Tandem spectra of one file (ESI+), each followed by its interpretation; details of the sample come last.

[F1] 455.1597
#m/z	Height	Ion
207.092	999	C14H11N2+
223.087	504	C14H11N2O+
330.120	349	C12H19ClN6O3+•
329.113	317	C12H18ClN6O3+ (loss of C10H6)
235.098	218	C14H11N4+
208.095	139
311.103	135	C12H16ClN6O2+ (loss of C10H8O)
312.110	132
331.125	127
208.076	108	C14H10NO+
347.106	100	C20H16ClN4+ (loss of C2H8N2O3)
375.112	98	C20H16ClN6+ (loss of C2H8O3)
251.093	95	C14H11N4O+
294.103	90	C20H12N3+ (loss of C2H12ClN3O3)
180.081	85	C13H10N+
224.090	81
311.129	78	C20H15N4+ (loss of C2H9ClN2O3)
169.053	66	C8H10ClN2+
Call: Ion C22H24ClN6O3+, likely [M+H]+ of C22H23ClN6O3; structure open. Likely class: Azoles. Observed at 3.2 min.

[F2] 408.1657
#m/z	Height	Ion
355.118	999	C20H19O6+ (loss of 2 H2O + NH3)
313.107	506	C18H17O5+ (loss of C2H9NO3)
356.121	226
286.027	191
373.128	188	C20H21O7+ (loss of H2O + NH3)
314.110	114
281.081	98	C17H13O4+ (loss of C3H13NO4)
304.037	91
390.210	56
271.096	55	C16H15O4+ (loss of C4H11NO4)
137.060	47	C8H9O2+
374.132	38
327.123	36
91.890	36
219.065	36
288.024	29
258.032	24
283.097	22
Call: Ion C20H26NO8+, likely [M+NH4]+ of C20H22O8; structure open. Observed at 3.3 min.
Candidates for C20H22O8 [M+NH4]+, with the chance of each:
  0.34 COc1cc(CCC(=O)O)cc(-c2cc(CCC(=O)O)cc(OC)c2O)c1O
  0.05 COc1ccc(-c2c(C(=O)O)cc(OC)c(OC)c2OC)c(CCC(=O)O)c1
  0.61 other

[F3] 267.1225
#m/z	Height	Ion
267.122	999	C14H19O5+ (precursor)
207.102	783	C12H15O3+ (loss of C2H4O2)
165.055	600	C9H9O3+ (loss of C5H10O2)
203.107	570	C13H15O2+ (loss of CH2O2 + H2O)
149.096	556	C10H13O+ (loss of C4H6O4)
221.117	272	C13H17O3+ (loss of CH2O2)
231.102	258	C14H15O3+ (loss of 2 H2O)
101.023	252	C4H5O3+ (loss of C10H14O2)
189.092	229	C12H13O2+ (loss of C2H6O3)
211.060	208	C10H11O5+ (loss of C4H8)
249.112	200	C14H17O4+ (loss of H2O)
153.055	150	C8H9O3+ (loss of C6H10O2)
55.018	142	C3H3O+
253.118	141
208.105	107
205.123	84	C13H17O2+ (loss of CH2O3)
91.888	80
73.029	77	C3H5O2+ (loss of C11H14O3)
Call: Ion formula probably C14H19O5+. Observed at 3.3 min.

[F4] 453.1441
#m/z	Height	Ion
207.092	999	C14H11N2+
223.087	355	C14H11N2O+
235.098	195	C14H11N4+
192.081	140	C14H10N+
208.096	119
183.032	98	C8H8ClN2O+
251.093	92	C14H11N4O+
180.081	91	C13H10N+
190.066	85	C14H8N+
407.128	68
353.140	67	C22H17N4O+ (loss of H5ClN2O2)
206.084	53
225.102	53	C14H13N2O+
389.117	51
180.102	44
208.076	43	C14H10NO+
391.134	39
419.138	37
Call: Ion C22H22ClN6O3+, likely [M+H]+ of C22H21ClN6O3; structure open. Observed at 3.3 min.

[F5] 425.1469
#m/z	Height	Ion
254.058	999	C12H13ClNO3+ (loss of C8H13NO3)
310.084	410	C15H17ClNO4+ (loss of C5H9NO2)
222.032	398	C11H9ClNO2+
186.055	352	C11H8NO2+
208.061	250	C10H10NO4+
218.081	250	C12H12NO3+
236.048	232	C12H11ClNO2+ (loss of C8H15NO4)
256.055	171
255.062	151
264.043	117	C13H11ClNO3+ (loss of C7H15NO3)
140.057	113	C6H8N2O2+•
180.103	111	C10H14NO2+
207.093	110	C14H11N2+
235.098	76
311.089	73
86.097	73	C5H12N+
223.035	72
246.076	69	C13H12NO4+ (loss of C7H14ClNO2)
Call: Ion C20H26ClN2O6+, likely [M+H]+ of C20H25ClN2O6; structure open. Observed at 3.3 min.
Candidates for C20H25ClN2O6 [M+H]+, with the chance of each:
  0.19 CCOC(=O)C1=C(COCCN)NC(C)=C(C(=O)OC)C1c1cccc(O)c1Cl
  0.06 CCOC(=O)C1=C(COCCN)NC(C)=C(C(=O)OC)C1c1ccc(O)cc1Cl (in silico)
  0.06 CCOC(=O)C1=C(COCCN)NC(C)=C(C(=O)OC)C1c1cc(O)ccc1Cl (in silico)
  0.69 other

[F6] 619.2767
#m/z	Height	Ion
329.113	999	C17H17N2O5+
311.103	438	C17H15N2O4+
180.102	198	C10H14NO2+
330.117	152
494.193	89	C26H28N3O7+ (loss of C7H11NO)
312.106	81
91.889	74
619.277	68	C33H39N4O8+ (precursor)
476.183	43	C26H26N3O6+ (loss of C7H13NO2)
303.171	42	C17H23N2O3+
120.045	40
317.113	36
301.082	33
166.086	31
331.165	30
228.160	29
132.946	29
260.264	28
Call: Ion C33H39N4O8+, likely [M+H]+ of C33H38N4O8; structure open. Observed at 3.5 min.

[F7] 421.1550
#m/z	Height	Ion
207.092	999	C14H11N2+
192.081	144	C14H10N+
180.081	138	C13H10N+
235.098	131	C14H11N4+ from *Cc1ccc(-c2ccccc2-c2nn[nH]n2)cc1
339.161	109	C22H19N4+ (loss of H3ClN2O)
169.053	107	C8H10ClN2+
208.096	105
206.085	100
223.087	73
375.137	71
190.065	63	C14H8N+
258.103	63	C17H12N3+ (loss of C5H10ClN3O)
116.071	57
322.134	52
360.126	49
193.098	47
259.086	46	C17H11N2O+ (loss of C5H11ClN4)
178.078	44
Call: Level 2: Losartan Carboxaldehyde | C22H21ClN6O | [M+H]+ | n1n[nH]nc1-c1ccccc1-c1ccc(Cn2c(CCCC)nc(Cl)c2C=O)cc1. Observed at 3.6 min.

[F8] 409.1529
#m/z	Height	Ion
238.063	999	C12H13ClNO2+ (loss of C8H13NO3)
206.037	483	C11H9ClNO+
294.089	451	C15H17ClNO3+ (loss of C5H9NO2)
220.052	272	C12H11ClNO+ (loss of C8H15NO4)
170.060	226	C11H8NO+
240.060	191
239.066	135
208.061	118	C10H10NO4+
248.047	106	C13H11ClNO2+ (loss of C7H15NO3)
208.034	88
296.086	87
295.093	76
202.087	72	C12H12NO2+
377.126	63	C19H22ClN2O4+ (loss of CH4O)
207.040	59
222.049	51
165.010	49	C9H6ClO+
213.079	45	C10H14ClN2O+ (loss of C10H12O4)
Call: amlodipine, CCOC(=O)C1=C(COCCN)NC(C)=C(C(=O)OC)C1c1ccccc1Cl; C20H25ClN2O5, [M+H]+. No standard was run. Observed at 3.7 min.
Candidates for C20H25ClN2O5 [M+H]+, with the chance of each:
  0.99 amlodipine, CCOC(=O)C1=C(COCCN)NC(C)=C(C(=O)OC)C1c1ccccc1Cl
  0.01 other

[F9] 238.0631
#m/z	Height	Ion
206.037	999	C11H9ClNO+ (loss of CH4O)
170.060	750	C11H8NO+ (loss of CH5ClO)
238.063	482	C12H13ClNO2+ (precursor)
165.010	262	C9H6ClO+ (loss of C3H7NO)
208.034	195
142.065	162	C10H8N+ (loss of C2H5ClO2)
178.042	156	C10H9ClN+ (loss of C2H4O2)
202.087	110	C12H12NO2+ (loss of HCl)
207.041	101
143.073	78
171.063	74
137.016	62	C8H6Cl+ (loss of C4H7NO2)
167.007	54
163.031	31
180.039	29
166.014	27
155.026	23
160.076	23
Call: Ion C12H13ClNO2+, likely [M+H]+ of C12H12ClNO2; structure open. Observed at 3.7 min.

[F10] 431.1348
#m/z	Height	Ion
431.135	999	C20H25ClN2NaO5+ (precursor)
319.127	25	C14H20N2NaO5+ (loss of C6H5Cl)
91.890	16
180.102	15	C10H14NO2+
162.112	14	C7H16NO3+
109.101	10	C8H13+
146.027	9
293.210	8
95.086	7	C7H11+
81.070	6	C6H9+
193.897	6
369.180	6
216.106	6
211.078	6
147.117	6	C11H15+
124.076	5	C7H10NO+
89.908	5
95.049	5	C6H7O+
Call: amlodipine, CCOC(=O)C1=C(COCCN)NC(C)=C(C(=O)OC)C1c1ccccc1Cl; C20H25ClN2O5, [M+Na]+. No standard was run. This ion alone may not settle the call. Observed at 3.7 min.

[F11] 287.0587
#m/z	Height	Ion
241.053	999	C14H10ClN2+ (loss of CH2O2)
269.048	809	C15H10ClN2O+ (loss of H2O)
287.058	760	C15H12ClN2O2+ (precursor)
226.180	294
90.977	249
271.045	180
243.050	175
270.051	158
242.056	104
81.070	89
231.069	77	C13H12ClN2+ (loss of C2O2)
107.086	77
83.086	73
149.133	70
159.117	62
57.034	58	C3H5O+
95.086	56
166.006	51	C8H5ClNO+ (loss of C7H7NO)
Call: The ion is C15H12ClN2O2+. Observed at 3.8 min.

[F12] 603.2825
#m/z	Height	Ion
299.139	999	C17H19N2O3+
180.102	677	C10H14NO2+
301.155	294	C17H21N2O3+
300.143	229
91.890	108
285.124	89	C16H17N2O3+
301.119	62	C16H17N2O4+
267.269	53
206.207	51
119.111	49
266.218	48
260.200	48
68.917	38
63.971	36
Call: The ion is C33H39N4O7+. Observed at 3.8 min.

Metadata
Organism: Homo sapiens
Instrument: Q Exactive
Preparation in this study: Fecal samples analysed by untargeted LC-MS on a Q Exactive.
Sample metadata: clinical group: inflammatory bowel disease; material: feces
Project: IBD Stool Samples Metabolomics
